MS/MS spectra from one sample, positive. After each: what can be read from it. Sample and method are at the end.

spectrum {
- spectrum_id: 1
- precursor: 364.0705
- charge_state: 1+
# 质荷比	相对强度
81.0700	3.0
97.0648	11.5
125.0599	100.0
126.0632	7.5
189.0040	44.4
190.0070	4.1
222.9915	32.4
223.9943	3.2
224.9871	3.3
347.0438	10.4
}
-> No annotation. Observed at 259 s.

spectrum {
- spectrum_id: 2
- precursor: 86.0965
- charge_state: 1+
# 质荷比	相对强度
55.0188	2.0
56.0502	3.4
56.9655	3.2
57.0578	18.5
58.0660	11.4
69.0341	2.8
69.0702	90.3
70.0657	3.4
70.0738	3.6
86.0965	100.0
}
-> C5H12N+; most likely C5H11N as [M+H]+. No structure assigned. Observed at 259 s.
Annotated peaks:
- 58.0660 = C3H8N+ (C2H4 lost)
- 69.0702 = C5H9+ (NH3 lost)
- 86.0965 = precursor

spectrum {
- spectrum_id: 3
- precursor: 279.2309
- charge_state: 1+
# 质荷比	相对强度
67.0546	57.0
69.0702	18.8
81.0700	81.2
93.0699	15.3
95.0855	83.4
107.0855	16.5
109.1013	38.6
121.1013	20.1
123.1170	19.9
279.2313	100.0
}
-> The ion is C18H31O2+. Likely class: Fatty Acyls. Observed at 259 s.
Annotated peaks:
- 67.0546 = C5H7+
- 69.0702 = C5H9+
- 81.0700 = C6H9+
- 93.0699 = C7H9+
- 95.0855 = C7H11+
- 107.0855 = C8H11+
- 109.1013 = C8H13+
- 121.1013 = C9H13+
- 123.1170 = C9H15+
- 279.2313 = precursor

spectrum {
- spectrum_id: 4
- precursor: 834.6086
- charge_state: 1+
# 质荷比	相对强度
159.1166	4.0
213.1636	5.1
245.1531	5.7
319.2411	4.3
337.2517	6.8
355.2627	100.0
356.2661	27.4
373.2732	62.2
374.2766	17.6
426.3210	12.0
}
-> Best ion formula, uncertain: C48H84NO10+. Observed at 261 s.
Annotated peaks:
- 213.1636 = C16H21+
- 245.1531 = C16H21O2+
- 319.2411 = C24H31+
- 337.2517 = C24H33O+
- 355.2627 = C24H35O2+
- 373.2732 = C24H37O3+
- 426.3210 = C24H44NO5+

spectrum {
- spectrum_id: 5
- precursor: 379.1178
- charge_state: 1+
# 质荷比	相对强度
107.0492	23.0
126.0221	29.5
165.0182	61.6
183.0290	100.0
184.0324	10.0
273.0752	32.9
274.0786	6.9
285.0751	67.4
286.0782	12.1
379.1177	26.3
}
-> C22H19O6+; most likely C22H18O6 as [M+H]+. No structure assigned. Likely class: Diarylheptanoids. Observed at 260 s.
Candidates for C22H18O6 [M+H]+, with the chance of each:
- Phelligrin A, O=C1CC(c2ccc(O)cc2)Oc2cc(O)c(Cc3ccccc3O)c(O)c21 0.13
- O=C1CC(c2ccc(O)cc2)Oc2c(Cc3ccccc3O)c(O)cc(O)c21 (in silico) 0.04
- not listed 0.83
Annotated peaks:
- 107.0492 = C7H7O+
- 165.0182 = C8H5O4+
- 183.0290 = C8H7O5+
- 273.0752 = C15H13O5+
- 285.0751 = C16H13O5+ (C6H6O lost)
- 379.1177 = precursor

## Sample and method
Organism: Mus musculus
Instrument: Q-Exactive
Preparation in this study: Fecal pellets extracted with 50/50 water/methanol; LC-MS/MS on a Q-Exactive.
Extract: 50/50 water/methanol
Setting: In chamber
Material: feces
Latitude and longitude as deposited: 32.84 N, 117.26 W
Medium: high-fat diet
Treatment: intermittent hypoxia (IHH)
Cage: 5
Genotype: LDLR knockout
Time: collection 3
Dose: 6 weeks
Study: Mouse Fecal Metabolites
